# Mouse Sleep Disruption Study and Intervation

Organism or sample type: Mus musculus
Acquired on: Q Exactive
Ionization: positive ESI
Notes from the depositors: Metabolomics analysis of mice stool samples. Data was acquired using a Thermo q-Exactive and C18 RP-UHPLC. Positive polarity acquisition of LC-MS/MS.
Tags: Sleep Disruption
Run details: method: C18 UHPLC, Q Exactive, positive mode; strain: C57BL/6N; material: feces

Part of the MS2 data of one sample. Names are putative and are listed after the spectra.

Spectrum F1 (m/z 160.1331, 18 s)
[55.0546,6](C4H7+ (C4H11NO2 lost))  [58.0655,3](C3H8N+ (C5H10O2 lost))  [59.0495,2](C3H7O+ (C5H11NO lost))  [59.0733,2]  [60.0811,25](C3H10N+ (C5H8O2 lost))  [70.0653,29](C4H8N+ (C4H10O2 lost))  [71.0686,2]  [72.0809,4](C4H10N+ (C4H8O2 lost))  [83.0491,3](C5H7O+ (C3H11NO lost))  [84.0807,2](C5H10N+ (C3H8O2 lost))  [86.0600,2](C4H8NO+ (C4H10O lost))  [86.0963,1](C5H12N+ (C3H6O2 lost))  [90.0549,2](C3H8NO2+ (C5H10 lost))  [100.0755,2](C5H10NO+ (C3H8O lost))  [101.0595,30](C5H9O2+ (C3H9N lost))  [102.0629,2]  [103.0238,1]  [113.0707,19]  [114.0548,4]  [114.0741,2]  [114.0910,2](C6H12NO+ (C2H6O lost))  [115.0864,2]  [116.0705,1]  [118.0860,1](C5H12NO2+ (C3H6 lost))  [130.0860,1]  [133.0343,6]  [151.0448,1]  [160.1329,100](C8H18NO2+ precursor)
Spectrum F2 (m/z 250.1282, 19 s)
[72.0809,18](C4H10N+ (C6H10O6 lost))  [74.0602,13](C3H8NO+ (C7H12O5 lost))  [84.0444,8](C4H6NO+ (C6H14O5 lost))  [84.0807,11](C5H10N+ (C5H10O6 lost))  [104.0526,8]  [118.0860,8](C5H12NO2+ (C5H8O4 lost))  [120.0653,8](C4H10NO3+ (C6H10O3 lost))  [129.0030,23]  [130.0860,6](C6H12NO2+ (C4H8O4 lost))  [131.0577,7]  [143.0187,21]  [147.0136,29]  [148.0601,7](C5H10NO4+ (C5H10O2 lost))  [149.0110,6]  [150.0911,6](C9H12NO+ (CH8O5 lost))  [161.0292,9]  [168.1016,15](C9H14NO2+ (CH6O4 lost))  [186.1121,67](C9H16NO3+ (CH2O2 + H2O lost))  [187.1158,8]  [189.0241,34]  [190.0256,9]  [191.0213,8]  [196.0964,14](C10H14NO3+ (3 H2O lost))  [204.1228,20](C9H18NO4+ (CH2O2 lost))  [214.1071,39](C10H16NO4+ (2 H2O lost))  [232.1176,100](C10H18NO5+ (H2O lost))  [233.1210,13]  [250.1282,13](C10H20NO6+ precursor)
Spectrum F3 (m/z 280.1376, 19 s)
[69.0337,4](C4H5O+)  [72.0810,20](C4H10N+)  [81.0335,6](C5H5O+ (C6H17NO6 lost))  [84.0808,18](C5H10N+ (C6H12O7 lost))  [85.0284,7](C4H5O2+ (C7H17NO5 lost))  [86.0964,4]  [97.0283,11](C5H5O2+ (C6H17NO5 lost))  [102.0912,4](C5H12NO+ (C6H10O6 lost))  [112.0755,4](C6H10NO+ (C5H12O6 lost))  [118.0860,22](C5H12NO2+ (C6H10O5 lost))  [127.0387,7](C6H7O3+ (C5H15NO4 lost))  [128.0704,5](C6H10NO2+ (C5H12O5 lost))  [130.0496,4]  [130.0860,21](C6H12NO2+ (C5H10O5 lost))  [174.9687,4]  [180.0653,5](C9H10NO3+ (C2H12O4 lost))  [191.0385,4]  [196.0965,8](C10H14NO3+ (CH8O4 lost))  [198.1120,9](C10H16NO3+ (CH6O4 lost))  [200.0437,4]  [216.1229,38](C10H18NO4+ (CH2O2 + H2O lost))  [217.1264,5]  [234.1333,8](C10H20NO5+ (CH2O2 lost))  [244.1174,38](C11H18NO5+ (2 H2O lost))  [245.1209,6]  [262.1278,100](C11H20NO6+ (H2O lost))  [263.1312,15]  [280.1378,8](C11H22NO7+ precursor)

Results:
F1 (160.1331): Composition C8H18NO2+; not identified further.
F2 (250.1282): Likely formula C10H19NO6 ([M+H]+, ion C10H20NO6+).
Structure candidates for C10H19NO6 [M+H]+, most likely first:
  CC(C)C(NCC(=O)C(O)C(O)CO)C(=O)O, p=0.10
  other, p=0.90
F3 (280.1376): Likely formula C11H21NO7 ([M+H]+, ion C11H22NO7+). Estimated probability 0.98.
Structure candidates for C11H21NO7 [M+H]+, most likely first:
  N-(1-Deoxy-1-fructosyl)valine, CC(C)C(NCC1(O)OC(CO)C(O)C1O)C(=O)O, p=0.16
  CC(C)C(NCC(=O)C(O)C(O)C(O)CO)C(=O)O, p=0.08
  N-(1-deoxy-fructopyranos-1-yl)-valine betaine, CC(C)C(NCC1(O)OCC(O)C(O)C1O)C(=O)O, p=0.07
  other, p=0.69
